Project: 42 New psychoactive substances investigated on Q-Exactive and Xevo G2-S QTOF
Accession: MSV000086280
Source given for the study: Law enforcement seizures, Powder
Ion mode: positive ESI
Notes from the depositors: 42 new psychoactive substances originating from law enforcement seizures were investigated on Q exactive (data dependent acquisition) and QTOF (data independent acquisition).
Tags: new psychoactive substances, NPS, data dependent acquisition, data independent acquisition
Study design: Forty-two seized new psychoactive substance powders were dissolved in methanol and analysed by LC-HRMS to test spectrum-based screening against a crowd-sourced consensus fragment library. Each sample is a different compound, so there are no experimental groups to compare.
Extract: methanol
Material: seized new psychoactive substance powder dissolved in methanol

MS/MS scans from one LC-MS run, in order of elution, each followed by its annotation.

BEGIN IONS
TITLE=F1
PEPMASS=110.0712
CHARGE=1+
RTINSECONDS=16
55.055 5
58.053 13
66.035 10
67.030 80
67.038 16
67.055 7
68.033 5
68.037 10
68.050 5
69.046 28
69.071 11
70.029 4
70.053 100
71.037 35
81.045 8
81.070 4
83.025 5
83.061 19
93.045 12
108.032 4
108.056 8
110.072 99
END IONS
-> Ion C5H8N3+, likely [M+H]+ of C5H7N3; structure open. Confidence 0.90.
Annotated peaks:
- 55.055 = C4H7+ loss of CHN3
- 66.035 = C4H4N+ loss of CH4N2
- 67.030 = C3H3N2+ loss of C2H5N
- 68.050 = C4H6N+ loss of CH2N2
- 69.046 = C3H5N2+ loss of C2H3N
- 81.045 = C4H5N2+ loss of CH3N
- 83.061 = C4H7N2+ loss of HCN
- 93.045 = C5H5N2+ loss of NH3
- 110.072 = precursor

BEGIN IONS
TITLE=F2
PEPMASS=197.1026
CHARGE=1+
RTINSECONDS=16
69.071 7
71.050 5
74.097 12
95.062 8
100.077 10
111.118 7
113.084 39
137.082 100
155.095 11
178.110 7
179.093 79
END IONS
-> Ion C8H13N4O2+, likely [M+H]+ of C8H12N4O2; structure open. Confidence 0.92.
Annotated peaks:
- 69.071 = C5H9+
- 71.050 = C4H7O+
- 95.062 = C5H7N2+
- 100.077 = C5H10NO+ loss of C3H3N3O
- 137.082 = C6H9N4+ loss of C2H4O2
- 179.093 = C8H11N4O+ loss of H2O

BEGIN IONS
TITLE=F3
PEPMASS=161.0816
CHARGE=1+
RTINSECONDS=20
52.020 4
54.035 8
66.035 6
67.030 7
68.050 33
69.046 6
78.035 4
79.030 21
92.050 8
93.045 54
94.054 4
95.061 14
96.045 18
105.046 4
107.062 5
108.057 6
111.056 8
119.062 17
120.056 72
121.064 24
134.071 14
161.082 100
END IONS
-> Ion formula C8H9N4+; adduct and structure open. Confidence 1.00.
Annotated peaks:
- 52.020 = C3H2N+
- 54.035 = C3H4N+
- 66.035 = C4H4N+ loss of C4H5N3
- 67.030 = C3H3N2+ loss of C5H6N2
- 68.050 = C4H6N+ loss of C4H3N3
- 69.046 = C3H5N2+ loss of C5H4N2
- 78.035 = C5H4N+ loss of C3H5N3
- 79.030 = C4H3N2+ loss of C4H6N2
- 92.050 = C6H6N+ loss of C2H3N3
- 93.045 = C5H5N2+ loss of C3H4N2
- 95.061 = C5H7N2+ loss of C3H2N2
- 105.046 = C6H5N2+ loss of C2H4N2
- 107.062 = C6H7N2+ loss of C2H2N2
- 108.057 = C5H6N3+ loss of C3H3N
- 119.062 = C7H7N2+ loss of CH2N2
- 120.056 = C6H6N3+ loss of C2H3N
- 134.071 = C7H8N3+ loss of HCN
- 161.082 = precursor

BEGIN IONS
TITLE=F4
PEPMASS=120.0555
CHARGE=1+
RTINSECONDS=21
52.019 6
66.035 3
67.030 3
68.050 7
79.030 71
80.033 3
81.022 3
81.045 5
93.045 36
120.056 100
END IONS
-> Ion formula C6H6N3+; adduct and structure open. Confidence 1.00. Possibly an in-source product of F3.
Annotated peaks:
- 52.019 = C3H2N+ loss of C3H4N2
- 66.035 = C4H4N+ loss of C2H2N2
- 67.030 = C3H3N2+ loss of C3H3N
- 79.030 = C4H3N2+ loss of C2H3N
- 81.045 = C4H5N2+ loss of C2HN
- 93.045 = C5H5N2+ loss of HCN
- 120.056 = precursor

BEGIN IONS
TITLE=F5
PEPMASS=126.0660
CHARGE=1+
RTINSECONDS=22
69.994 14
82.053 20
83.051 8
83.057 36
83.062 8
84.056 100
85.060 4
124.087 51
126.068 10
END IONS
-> Ion C5H8N3O+, likely [M+H]+ of C5H7N3O; structure open. Confidence 0.93.
Annotated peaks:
- 83.062 = C4H7N2+ loss of HNCO
- 84.056 = C3H6N3+ loss of C2H2O
- 126.068 = precursor

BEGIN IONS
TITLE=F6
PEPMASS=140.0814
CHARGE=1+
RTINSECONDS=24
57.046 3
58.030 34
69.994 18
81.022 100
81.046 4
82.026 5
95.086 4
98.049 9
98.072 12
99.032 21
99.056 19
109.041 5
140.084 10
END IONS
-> Ion formula C6H10N3O+; adduct and structure open. Confidence 0.99.
Annotated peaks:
- 58.030 = C2H4NO+ loss of C4H6N2
- 81.046 = C4H5N2+ loss of C2H5NO
- 98.072 = C4H8N3+ loss of C2H2O
- 99.056 = C4H7N2O+ loss of C2H3N
- 109.041 = C5H5N2O+ loss of CH5N
- 140.084 = precursor

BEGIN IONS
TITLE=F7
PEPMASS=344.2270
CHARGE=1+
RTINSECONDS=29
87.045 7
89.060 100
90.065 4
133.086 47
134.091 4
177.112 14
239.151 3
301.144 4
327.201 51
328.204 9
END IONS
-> heptaethylene glycol, OCCOCCOCCOCCOCCOCCOCCO; C14H30O8, [M+NH4]+. No standard was run. Class: Organooxygen compounds. Confidence 0.96.
Ranked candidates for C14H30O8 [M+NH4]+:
- heptaethylene glycol, OCCOCCOCCOCCOCCOCCOCCO, p=0.96
- other, p=0.04
Annotated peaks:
- 87.045 = C4H7O2+
- 89.060 = C4H9O2+ from *CCOCCO
- 133.086 = C6H13O3+ from *CCOCCOCCO
- 177.112 = C8H17O4+ from *CCOCCOCCOCCO
- 327.201 = C14H31O8+ loss of NH3

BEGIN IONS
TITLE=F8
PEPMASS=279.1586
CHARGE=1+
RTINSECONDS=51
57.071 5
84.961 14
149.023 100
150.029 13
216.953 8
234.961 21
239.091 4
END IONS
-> Ion C16H23O4+, likely [M+H]+ of C16H22O4; structure open. Confidence 1.00.
Ranked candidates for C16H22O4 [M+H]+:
- Dibutyl phthalate, CCCCOC(=O)c1ccccc1C(=O)OCCCC, p=0.30
- Diisobutyl phthalate, CC(C)COC(=O)c1ccccc1C(=O)OCC(C)C, p=0.15
- MEHP, CCCCC(CC)COC(=O)c1ccccc1C(=O)O, p=0.03
- other, p=0.52
Annotated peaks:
- 57.071 = C4H9+
- 149.023 = C8H5O3+

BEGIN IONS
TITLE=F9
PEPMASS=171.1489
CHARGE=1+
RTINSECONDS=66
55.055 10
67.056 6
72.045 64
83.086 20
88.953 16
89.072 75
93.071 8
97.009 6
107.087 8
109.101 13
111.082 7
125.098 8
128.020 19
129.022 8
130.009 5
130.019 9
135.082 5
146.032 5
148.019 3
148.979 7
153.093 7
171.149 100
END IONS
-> Ion C9H19N2O+, likely [M+H]+ of C9H18N2O; structure open. Confidence 0.94.
Annotated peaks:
- 55.055 = C4H7+
- 67.056 = C5H7+
- 72.045 = C3H6NO+ loss of C6H13N
- 83.086 = C6H11+ loss of C3H8N2O
- 89.072 = C3H9N2O+ loss of C6H10
- 93.071 = C7H9+ loss of C2H10N2O
- 107.087 = C8H11+ loss of CH8N2O
- 109.101 = C8H13+ loss of CH6N2O
- 111.082 = C7H11O+ loss of C2H8N2
- 125.098 = C8H13O+ loss of CH6N2
- 171.149 = precursor

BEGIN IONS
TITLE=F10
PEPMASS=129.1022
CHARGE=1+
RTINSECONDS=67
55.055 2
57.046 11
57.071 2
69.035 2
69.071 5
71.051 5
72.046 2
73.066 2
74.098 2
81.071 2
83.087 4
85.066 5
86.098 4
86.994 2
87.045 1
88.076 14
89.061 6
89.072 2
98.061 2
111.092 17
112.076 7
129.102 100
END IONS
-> Ion formula C6H13N2O+; adduct and structure open. Confidence 1.00.
Annotated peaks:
- 55.055 = C4H7+ loss of C2H6N2O
- 57.046 = C2H5N2+ loss of C4H8O
- 57.071 = C4H9+ loss of C2H4N2O
- 69.035 = C4H5O+ loss of C2H8N2
- 69.071 = C5H9+ loss of CH4N2O
- 71.051 = C4H7O+ loss of C2H6N2
- 72.046 = C3H6NO+ loss of C3H7N
- 73.066 = C4H9O+ loss of C2H4N2
- 74.098 = C4H12N+ loss of C2HNO
- 85.066 = C5H9O+ loss of CH4N2
- 86.098 = C5H12N+ loss of HNCO
- 88.076 = C4H10NO+ loss of C2H3N
- 89.072 = C3H9N2O+ loss of C3H4
- 98.061 = C5H8NO+ loss of CH5N
- 111.092 = C6H11N2+ loss of H2O
- 112.076 = C6H10NO+ loss of NH3
- 129.102 = precursor

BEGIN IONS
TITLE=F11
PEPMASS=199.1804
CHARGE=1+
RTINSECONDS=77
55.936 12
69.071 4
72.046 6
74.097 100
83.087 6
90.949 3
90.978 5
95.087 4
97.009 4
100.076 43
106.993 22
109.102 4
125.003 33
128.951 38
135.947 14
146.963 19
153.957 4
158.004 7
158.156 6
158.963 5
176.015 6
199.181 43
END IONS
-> Ion C11H23N2O+, likely [M+H]+ of C11H22N2O; structure open. Confidence 0.94.
Ranked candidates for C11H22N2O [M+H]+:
- 3-cyclohexyl-1,1-diethylurea, CCN(CC)C(=O)NC1CCCCC1, p=0.45
- other, p=0.55
Annotated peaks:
- 72.046 = C3H6NO+
- 74.097 = C4H12N+
- 83.087 = C6H11+
- 100.076 = C5H10NO+ loss of C6H13N
- 109.102 = C8H13+ loss of C3H10N2O
- 158.156 = C9H20NO+ loss of C2H3N
- 199.181 = precursor

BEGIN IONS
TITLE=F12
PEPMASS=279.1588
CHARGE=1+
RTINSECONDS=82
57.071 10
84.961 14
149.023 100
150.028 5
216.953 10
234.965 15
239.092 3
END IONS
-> Ion C16H23O4+, likely [M+H]+ of C16H22O4; structure open. Class: Benzene and substituted derivatives. Confidence 1.00.
Ranked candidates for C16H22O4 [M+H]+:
- Dibutyl phthalate, CCCCOC(=O)c1ccccc1C(=O)OCCCC, p=0.30
- Diisobutyl phthalate, CC(C)COC(=O)c1ccccc1C(=O)OCC(C)C, p=0.15
- MEHP, CCCCC(CC)COC(=O)c1ccccc1C(=O)O, p=0.03
- other, p=0.52
Annotated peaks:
- 57.071 = C4H9+
- 149.023 = C8H5O3+

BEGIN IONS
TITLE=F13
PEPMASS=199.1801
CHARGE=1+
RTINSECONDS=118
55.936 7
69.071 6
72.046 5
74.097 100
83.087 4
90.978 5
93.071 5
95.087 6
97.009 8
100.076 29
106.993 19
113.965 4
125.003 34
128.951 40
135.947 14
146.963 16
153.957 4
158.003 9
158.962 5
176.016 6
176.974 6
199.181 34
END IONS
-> Ion C11H23N2O+, likely [M+H]+ of C11H22N2O; structure open. Class: Organic carbonic acids and derivatives. Confidence 0.93.
Ranked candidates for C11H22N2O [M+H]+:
- 3-cyclohexyl-1,1-diethylurea, CCN(CC)C(=O)NC1CCCCC1, p=0.45
- other, p=0.55
Annotated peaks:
- 69.071 = C5H9+
- 72.046 = C3H6NO+
- 74.097 = C4H12N+
- 83.087 = C6H11+
- 93.071 = C7H9+
- 95.087 = C7H11+
- 100.076 = C5H10NO+ loss of C6H13N
- 199.181 = precursor

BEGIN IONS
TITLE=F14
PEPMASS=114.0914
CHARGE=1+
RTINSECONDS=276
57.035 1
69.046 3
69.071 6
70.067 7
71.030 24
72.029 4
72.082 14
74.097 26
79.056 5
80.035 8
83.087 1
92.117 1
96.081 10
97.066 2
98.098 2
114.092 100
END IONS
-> Ion C6H12NO+, likely [M+H]+ of C6H11NO; structure open. Confidence 0.98.
Ranked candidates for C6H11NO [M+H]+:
- Caprolactam, OC1=NCCCCC1, p=0.39
- azepan-4-one, O=C1CCCNCC1, p=0.03
- 2-Acetylpyrrolidine, CC(=O)C1CCCN1, p=0.03
- other, p=0.55
Annotated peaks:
- 69.071 = C5H9+ loss of CH3NO
- 70.067 = C4H8N+ loss of C2H4O
- 72.082 = C4H10N+ loss of C2H2O
- 79.056 = C6H7+ loss of H2O + NH3
- 96.081 = C6H10N+ loss of H2O
- 97.066 = C6H9O+ loss of NH3
- 114.092 = precursor

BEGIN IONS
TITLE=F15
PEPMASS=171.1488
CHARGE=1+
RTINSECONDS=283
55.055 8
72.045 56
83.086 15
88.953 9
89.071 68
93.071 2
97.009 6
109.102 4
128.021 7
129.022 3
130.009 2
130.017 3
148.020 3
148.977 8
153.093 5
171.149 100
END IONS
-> Ion C9H19N2O+, likely [M+H]+ of C9H18N2O; structure open. Confidence 0.91.
Ranked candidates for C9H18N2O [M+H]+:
- 3-Cyclohexyl-1,1-dimethylurea, CN(C)C(=O)NC1CCCCC1, p=0.49
- other, p=0.51
Annotated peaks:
- 55.055 = C4H7+
- 72.045 = C3H6NO+ loss of C6H13N
- 83.086 = C6H11+ loss of C3H8N2O
- 89.071 = C3H9N2O+ loss of C6H10
- 109.102 = C8H13+ loss of CH6N2O
- 171.149 = precursor

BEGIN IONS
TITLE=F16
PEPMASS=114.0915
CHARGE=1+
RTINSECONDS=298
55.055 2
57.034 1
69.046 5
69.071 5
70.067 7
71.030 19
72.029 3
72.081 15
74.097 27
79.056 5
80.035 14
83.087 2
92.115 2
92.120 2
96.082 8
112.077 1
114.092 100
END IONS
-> Ion C6H12NO+, likely [M+H]+ of C6H11NO; structure open. Confidence 0.98.
Ranked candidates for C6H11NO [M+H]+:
- Caprolactam, OC1=NCCCCC1, p=0.39
- azepan-4-one, O=C1CCCNCC1, p=0.03
- 2-Acetylpyrrolidine, CC(=O)C1CCCN1, p=0.03
- other, p=0.55
Annotated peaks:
- 55.055 = C4H7+ loss of C2H5NO
- 69.071 = C5H9+ loss of CH3NO
- 70.067 = C4H8N+ loss of C2H4O
- 72.081 = C4H10N+ loss of C2H2O
- 79.056 = C6H7+ loss of H2O + NH3
- 96.082 = C6H10N+ loss of H2O
- 114.092 = precursor

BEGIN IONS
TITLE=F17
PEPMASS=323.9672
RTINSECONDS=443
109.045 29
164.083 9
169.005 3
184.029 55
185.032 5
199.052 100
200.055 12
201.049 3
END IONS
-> Unknown.

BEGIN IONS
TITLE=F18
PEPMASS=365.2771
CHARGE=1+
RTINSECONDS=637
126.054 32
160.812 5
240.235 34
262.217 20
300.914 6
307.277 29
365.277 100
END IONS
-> [M+Na]+ of C19H38N2O3: Lauramidopropyl betaine, CCCCCCCCCCCC(=O)NCCC[N+](C)(C)CC(=O)[O-], or an isomer much like it. Confidence 0.94.
Ranked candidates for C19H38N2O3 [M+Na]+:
- Lauramidopropyl betaine, CCCCCCCCCCCC(=O)NCCC[N+](C)(C)CC(=O)[O-], p=0.94
- other, p=0.06
Annotated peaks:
- 240.235 = C15H30NO+
- 307.277 = C19H35N2O+ loss of H3NaO2
- 365.277 = precursor

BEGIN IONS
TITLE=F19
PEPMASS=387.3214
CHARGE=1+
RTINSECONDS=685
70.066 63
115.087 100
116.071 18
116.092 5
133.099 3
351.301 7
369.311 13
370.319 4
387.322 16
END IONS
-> Tentative: 3-hydroxyhexadecanoyl ornithine (C21H42N2O4, [M+H]+), CCCCCCCCCCCCCC(O)CC(=O)NC(CCCN)C(=O)O, or a close isomer. Chain, branch and double-bond positions are not determined.
Annotated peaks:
- 70.066 = C4H8N+
- 115.087 = C5H11N2O+
- 116.071 = C5H10NO2+
- 133.099 = C5H13N2O2+
- 351.301 = C21H39N2O2+ loss of 2 H2O
- 369.311 = C21H41N2O3+ loss of H2O
- 387.322 = precursor

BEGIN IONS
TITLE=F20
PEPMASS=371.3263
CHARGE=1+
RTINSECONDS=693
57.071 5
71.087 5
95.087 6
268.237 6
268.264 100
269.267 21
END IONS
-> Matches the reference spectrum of Myristamidopropyl betaine. Formula C21H43N2O3, ion [M]+, structure CCCCCCCCCCCCCC(=O)NCCC[N+](C)(C)CC(=O)O. Chain isomers are possible.
Annotated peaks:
- 57.071 = C4H9+
- 71.087 = C5H11+
- 95.087 = C7H11+
- 268.264 = C17H34NO+

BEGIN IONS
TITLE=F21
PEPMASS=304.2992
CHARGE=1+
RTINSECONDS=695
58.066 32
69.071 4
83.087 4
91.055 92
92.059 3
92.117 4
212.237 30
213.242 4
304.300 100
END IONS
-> [M]+ of C21H38N: Benzododecinium, CCCCCCCCCCCC[N+](C)(C)Cc1ccccc1, or an isomer much like it. Confidence 0.96.
Ranked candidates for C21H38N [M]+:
- Benzododecinium, CCCCCCCCCCCC[N+](C)(C)Cc1ccccc1, p=0.96
- other, p=0.04
Annotated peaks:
- 58.066 = C3H8N+
- 69.071 = C5H9+
- 83.087 = C6H11+
- 91.055 = C7H7+
- 212.237 = C14H30N+ loss of C7H8
- 304.300 = precursor

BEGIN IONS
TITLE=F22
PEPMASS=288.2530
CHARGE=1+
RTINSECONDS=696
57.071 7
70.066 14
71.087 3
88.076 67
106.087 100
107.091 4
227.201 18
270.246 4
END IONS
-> [M+H]+, C16H33NO3, CCCCCCCCCCCC(=O)N(CCO)CCO, Lauryl diethanolamide [level 2] Chain isomers are possible.
Annotated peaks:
- 57.071 = C4H9+
- 70.066 = C4H8N+
- 71.087 = C5H11+
- 88.076 = C4H10NO+
- 106.087 = C4H12NO2+
- 227.201 = C14H27O2+ loss of C2H7NO
- 270.246 = C16H32NO2+ loss of H2O

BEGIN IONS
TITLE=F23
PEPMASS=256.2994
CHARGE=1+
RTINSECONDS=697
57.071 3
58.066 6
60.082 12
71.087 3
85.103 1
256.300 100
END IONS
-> C17H38N, [M]+: Trimethyltetradecylammonium or an isomer (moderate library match). C(CCCCCCCCCCCC)C[N+](C)(C)C The spectrum does not place double bonds or branches.
Annotated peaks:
- 57.071 = C4H9+
- 58.066 = C3H8N+
- 60.082 = C3H10N+
- 71.087 = C5H11+
- 85.103 = C6H13+
- 256.300 = precursor

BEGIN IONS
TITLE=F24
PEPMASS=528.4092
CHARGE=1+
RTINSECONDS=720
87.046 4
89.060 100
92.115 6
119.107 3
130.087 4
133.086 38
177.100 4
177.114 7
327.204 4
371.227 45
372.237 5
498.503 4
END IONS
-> Ion C26H58NO9+, likely [M+NH4]+ of C26H54O9; structure open. Class: Organooxygen compounds. Confidence 0.99.
Ranked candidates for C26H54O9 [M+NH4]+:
- CCCCCCCCCCOCCOCCOCCOCCOCCOCCOCCOCCO, p=0.12
- CCCCCCC(CCC)OCCOCCOCCOCCOCCOCCOCCOCCO, p=0.07
- CCCCCCCCC(C)OCCOCCOCCOCCOCCOCCOCCOCCO (in silico), p=0.04
- other, p=0.77
Annotated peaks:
- 89.060 = C4H9O2+
- 133.086 = C6H13O3+
- 177.114 = C8H17O4+
- 371.227 = C16H35O9+

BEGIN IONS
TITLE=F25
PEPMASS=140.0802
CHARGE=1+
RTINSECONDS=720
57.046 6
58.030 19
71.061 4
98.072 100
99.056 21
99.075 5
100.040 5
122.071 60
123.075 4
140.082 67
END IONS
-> Ion C6H10N3O+, likely [M+H]+ of C6H9N3O; structure open. Confidence 0.99.
Ranked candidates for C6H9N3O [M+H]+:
- N-(1-methylpyrazol-4-yl)acetamide, CC(=O)Nc1cnn(C)c1, p=0.07
- N-(2-methyl-1H-imidazol-5-yl)acetamide, CC(=O)Nc1cnc(C)[nH]1, p=0.06
- other, p=0.87
Annotated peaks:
- 57.046 = C2H5N2+ loss of C4H5NO
- 58.030 = C2H4NO+ loss of C4H6N2
- 98.072 = C4H8N3+ loss of C2H2O
- 99.056 = C4H7N2O+ loss of C2H3N
- 122.071 = C6H8N3+ loss of H2O
- 140.082 = precursor
